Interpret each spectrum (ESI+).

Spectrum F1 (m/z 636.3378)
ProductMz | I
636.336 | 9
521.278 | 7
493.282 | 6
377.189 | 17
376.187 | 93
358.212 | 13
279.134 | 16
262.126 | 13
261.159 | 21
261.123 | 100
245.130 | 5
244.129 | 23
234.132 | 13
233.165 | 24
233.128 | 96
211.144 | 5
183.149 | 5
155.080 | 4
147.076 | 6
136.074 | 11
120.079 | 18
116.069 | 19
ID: Fragment formulas: 233.165 C14H21N2O+, 183.149 C10H19N2O+, 147.076 C5H11N2O3+, 136.074 C8H10NO+, 120.079 C8H10N+, 116.069 C5H10NO2+. C34H46N5O7+; most likely C34H45N5O7 as [M+H]+. No structure assigned. tR 5.3 min.
Chance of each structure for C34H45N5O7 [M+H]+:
- CCC(C)C(NC(=O)C(N)Cc1ccccc1)C(=O)N1CCCC1C(=O)NC(Cc1ccc(O)cc1)C(=O)N1CCCC1C(=O)O (in silico), p=0.07
- CC(C)CC(NC(=O)C(N)Cc1ccccc1)C(=O)N1CCCC1C(=O)NC(Cc1ccc(O)cc1)C(=O)N1CCCC1C(=O)O (in silico), p=0.05
- something else, p=0.88

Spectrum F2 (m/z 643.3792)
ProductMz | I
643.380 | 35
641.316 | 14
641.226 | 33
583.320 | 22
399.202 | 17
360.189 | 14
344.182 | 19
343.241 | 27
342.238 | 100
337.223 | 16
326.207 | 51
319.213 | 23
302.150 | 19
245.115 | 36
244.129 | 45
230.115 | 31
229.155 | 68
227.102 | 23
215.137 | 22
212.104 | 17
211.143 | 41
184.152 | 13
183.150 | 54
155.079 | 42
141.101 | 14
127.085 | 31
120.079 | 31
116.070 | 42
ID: Main product ions: 183.150 C10H19N2O+, 155.079 C7H11N2O2+, 116.070 C5H10NO2+. C33H51N6O7+; most likely C33H50N6O7 as [M+H]+. No structure assigned. tR 6.2 min.
Chance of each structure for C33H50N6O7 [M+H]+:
- CCC(C)C(NC(=O)C1CCCN1C(=O)C(Cc1ccccc1)NC(=O)C1CCCN1C(=O)CN)C(=O)NC(CC(C)C)C(=O)O, p=0.19
- CCC(C)C(NC(=O)C(NC(=O)C1CCCN1C(=O)C(Cc1ccccc1)NC(=O)C1CCCN1C(=O)CN)C(C)CC)C(=O)O, p=0.14
- something else, p=0.67

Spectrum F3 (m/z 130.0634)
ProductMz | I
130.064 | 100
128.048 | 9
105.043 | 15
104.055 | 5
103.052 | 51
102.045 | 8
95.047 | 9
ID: The ion is C9H8N+. tR 6.9 min.

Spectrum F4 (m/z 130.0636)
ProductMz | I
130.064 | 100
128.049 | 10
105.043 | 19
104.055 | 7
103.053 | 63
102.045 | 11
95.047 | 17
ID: Best ion formula, uncertain: C9H8N+. May be an in-source fragment. tR 7.6 min.

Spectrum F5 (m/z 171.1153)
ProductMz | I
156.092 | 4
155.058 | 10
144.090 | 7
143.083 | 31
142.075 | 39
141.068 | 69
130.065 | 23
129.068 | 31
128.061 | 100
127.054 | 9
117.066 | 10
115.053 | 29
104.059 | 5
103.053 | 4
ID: Assigned ions: 143.083 C11H11+, 141.068 C11H9+, 129.068 C10H9+, 115.053 C9H7+. The ion is C13H15+. tR 7.8 min.

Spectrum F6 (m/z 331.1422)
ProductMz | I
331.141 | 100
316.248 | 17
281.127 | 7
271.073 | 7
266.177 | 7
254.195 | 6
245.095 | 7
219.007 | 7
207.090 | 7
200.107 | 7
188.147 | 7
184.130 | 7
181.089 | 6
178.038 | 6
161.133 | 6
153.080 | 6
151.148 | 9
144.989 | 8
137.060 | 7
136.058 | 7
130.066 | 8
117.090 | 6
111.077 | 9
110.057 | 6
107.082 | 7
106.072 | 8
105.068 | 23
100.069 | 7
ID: Unassigned. tR 7.9 min.

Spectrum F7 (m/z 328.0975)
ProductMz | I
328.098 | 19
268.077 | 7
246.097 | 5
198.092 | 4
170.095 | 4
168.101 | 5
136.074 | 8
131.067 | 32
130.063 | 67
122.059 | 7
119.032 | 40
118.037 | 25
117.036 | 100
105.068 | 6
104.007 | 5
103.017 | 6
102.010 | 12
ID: Unknown. tR 8.1 min.

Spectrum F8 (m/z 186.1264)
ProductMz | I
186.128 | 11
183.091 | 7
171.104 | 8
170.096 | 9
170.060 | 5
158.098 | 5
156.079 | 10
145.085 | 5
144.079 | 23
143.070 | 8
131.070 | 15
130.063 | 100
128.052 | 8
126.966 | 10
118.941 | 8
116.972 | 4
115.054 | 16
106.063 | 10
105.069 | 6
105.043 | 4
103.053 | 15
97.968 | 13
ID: Peaks explained: 144.079 C10H10N+, 130.063 C9H8N+. C13H16N+; most likely C13H15N as [M+H]+. No structure assigned. tR 8.2 min.

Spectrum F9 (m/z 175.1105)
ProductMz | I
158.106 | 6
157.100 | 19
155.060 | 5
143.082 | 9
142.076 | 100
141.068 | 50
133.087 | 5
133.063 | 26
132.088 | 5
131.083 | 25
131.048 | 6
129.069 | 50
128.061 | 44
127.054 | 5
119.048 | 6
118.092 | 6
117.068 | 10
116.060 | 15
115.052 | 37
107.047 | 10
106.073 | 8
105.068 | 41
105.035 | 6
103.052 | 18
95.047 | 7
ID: Fragments: 141.068 C11H9+, 129.069 C10H9+, 115.052 C9H7+, 105.068 C8H9+. The ion is C12H15O+. tR 8.5 min.

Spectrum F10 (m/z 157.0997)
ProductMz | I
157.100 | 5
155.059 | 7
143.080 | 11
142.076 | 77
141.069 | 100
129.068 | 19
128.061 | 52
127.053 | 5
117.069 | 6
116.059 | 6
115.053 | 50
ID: The ion is C12H13+. tR 8.5 min.

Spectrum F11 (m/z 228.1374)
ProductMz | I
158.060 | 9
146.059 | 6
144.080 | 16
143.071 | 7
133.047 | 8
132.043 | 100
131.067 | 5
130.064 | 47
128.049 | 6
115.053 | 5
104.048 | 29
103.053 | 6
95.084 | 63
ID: Main product ions: 132.043 C8H6NO+, 130.064 C9H8N+, 104.048 C7H6N+, 95.084 C7H11+. The ion is C15H18NO+. tR 8.7 min.

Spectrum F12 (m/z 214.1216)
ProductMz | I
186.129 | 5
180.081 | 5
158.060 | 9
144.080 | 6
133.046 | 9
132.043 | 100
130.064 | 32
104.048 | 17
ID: Main product ions: 132.043 C8H6NO+, 130.064 C9H8N+, 104.048 C7H6N+. The ion is C14H16NO+. tR 8.9 min.

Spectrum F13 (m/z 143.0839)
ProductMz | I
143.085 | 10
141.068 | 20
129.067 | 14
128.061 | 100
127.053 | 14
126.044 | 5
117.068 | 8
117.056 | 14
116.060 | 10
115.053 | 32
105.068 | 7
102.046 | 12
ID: The ion is C11H11+. May be an in-source fragment. tR 9.2 min.

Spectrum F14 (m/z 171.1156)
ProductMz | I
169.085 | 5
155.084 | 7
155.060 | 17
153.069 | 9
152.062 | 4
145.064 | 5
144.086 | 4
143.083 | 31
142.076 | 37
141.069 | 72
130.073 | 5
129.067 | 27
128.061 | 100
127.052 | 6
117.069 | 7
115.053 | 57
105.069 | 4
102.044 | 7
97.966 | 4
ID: Fragments: 141.069 C11H9+, 115.053 C9H7+. The ion is C13H15+. tR 9.2 min.

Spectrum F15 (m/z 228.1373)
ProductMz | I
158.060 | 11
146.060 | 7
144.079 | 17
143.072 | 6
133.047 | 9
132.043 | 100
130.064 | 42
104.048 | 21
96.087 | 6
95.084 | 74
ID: Main product ions: 132.043 C8H6NO+, 95.084 C7H11+. The ion is C15H18NO+. tR 9.4 min.

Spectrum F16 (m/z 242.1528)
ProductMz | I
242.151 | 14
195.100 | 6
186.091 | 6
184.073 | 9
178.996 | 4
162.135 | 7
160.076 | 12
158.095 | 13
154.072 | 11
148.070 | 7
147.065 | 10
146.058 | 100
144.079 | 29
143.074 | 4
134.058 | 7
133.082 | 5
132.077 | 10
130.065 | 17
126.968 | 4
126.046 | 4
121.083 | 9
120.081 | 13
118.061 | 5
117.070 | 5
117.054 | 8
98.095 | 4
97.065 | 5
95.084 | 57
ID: Best ion formula, uncertain: C16H20NO+. tR 9.6 min.

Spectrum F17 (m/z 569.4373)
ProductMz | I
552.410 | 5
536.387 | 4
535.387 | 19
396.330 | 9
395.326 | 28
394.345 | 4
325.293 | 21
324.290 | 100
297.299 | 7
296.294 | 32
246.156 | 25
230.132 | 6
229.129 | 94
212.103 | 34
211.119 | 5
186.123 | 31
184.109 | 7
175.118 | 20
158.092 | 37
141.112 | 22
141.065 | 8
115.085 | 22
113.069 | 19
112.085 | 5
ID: Fragment formulas: 324.290 C20H38NO2+, 229.129 C9H17N4O3+, 158.092 C6H12N3O2+. C29H57N6O5+; most likely C29H56N6O5 as [M+H]+. No structure assigned. tR 10.4 min.

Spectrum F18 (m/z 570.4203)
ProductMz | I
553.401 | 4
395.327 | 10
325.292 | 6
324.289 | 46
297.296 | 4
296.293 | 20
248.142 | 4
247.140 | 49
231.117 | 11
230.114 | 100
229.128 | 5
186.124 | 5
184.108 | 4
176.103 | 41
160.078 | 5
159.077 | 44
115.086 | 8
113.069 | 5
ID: Fragments: 324.289 C20H38NO2+, 296.293 C19H38NO+, 159.077 C6H11N2O3+. C29H56N5O6+; most likely C29H55N5O6 as [M+H]+. No structure assigned. tR 10.5 min.

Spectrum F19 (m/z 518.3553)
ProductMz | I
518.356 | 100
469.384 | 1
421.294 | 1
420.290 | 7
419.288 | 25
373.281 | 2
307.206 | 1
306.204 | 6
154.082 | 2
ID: C27H49N3NaO5+; most likely C27H49N3O5 as [M+Na]+. No structure assigned. tR 11.0 min.

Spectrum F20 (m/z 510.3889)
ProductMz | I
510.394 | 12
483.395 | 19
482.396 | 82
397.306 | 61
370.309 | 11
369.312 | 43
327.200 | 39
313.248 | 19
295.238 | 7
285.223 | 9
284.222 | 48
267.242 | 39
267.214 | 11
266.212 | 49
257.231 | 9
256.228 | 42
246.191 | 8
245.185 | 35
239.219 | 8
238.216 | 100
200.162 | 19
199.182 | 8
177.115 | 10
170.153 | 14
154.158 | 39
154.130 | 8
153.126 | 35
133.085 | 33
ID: Peaks explained: 482.396 C27H52N3O4+, 238.216 C15H28NO+. C28H52N3O5+; most likely C28H51N3O5 as [M+H]+. No structure assigned. Class: Peptidomimetics. tR 11.3 min.

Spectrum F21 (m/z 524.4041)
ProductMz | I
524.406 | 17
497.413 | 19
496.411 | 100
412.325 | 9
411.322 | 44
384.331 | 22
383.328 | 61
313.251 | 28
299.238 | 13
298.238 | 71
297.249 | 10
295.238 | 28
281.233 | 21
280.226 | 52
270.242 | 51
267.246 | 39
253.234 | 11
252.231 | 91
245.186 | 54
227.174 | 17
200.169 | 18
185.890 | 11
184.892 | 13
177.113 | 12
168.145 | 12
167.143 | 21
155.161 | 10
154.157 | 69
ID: Fragments: 496.411 C28H54N3O4+, 252.231 C16H30NO+. Putatively Xefoampeptide E (C29H53N3O5, [M+H]+): CCCCCCCCC1CC(=O)NC(CC(C)C)C(=O)NC(CC(C)C)C(=O)NC(CC(C)C)C(=O)O1 Regioisomers cannot be ruled out by MS2. tR 11.7 min.

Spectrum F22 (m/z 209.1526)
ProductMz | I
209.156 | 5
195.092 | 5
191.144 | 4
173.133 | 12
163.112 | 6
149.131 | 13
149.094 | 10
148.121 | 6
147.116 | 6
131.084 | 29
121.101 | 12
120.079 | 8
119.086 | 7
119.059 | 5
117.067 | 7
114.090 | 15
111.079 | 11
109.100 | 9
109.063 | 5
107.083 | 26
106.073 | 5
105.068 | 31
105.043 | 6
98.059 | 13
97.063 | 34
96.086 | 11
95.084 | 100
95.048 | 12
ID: Assigned ions: 105.068 C8H9+, 97.063 C6H9O+, 95.084 C7H11+. Best ion formula, uncertain: C13H21O2+. tR 12.9 min.

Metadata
Organism: Xenorhabdus
Instrument: impact
Preparation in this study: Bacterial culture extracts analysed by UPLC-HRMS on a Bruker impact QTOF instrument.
Data set: Xenorhabdus Photorhabdus GoetheUni
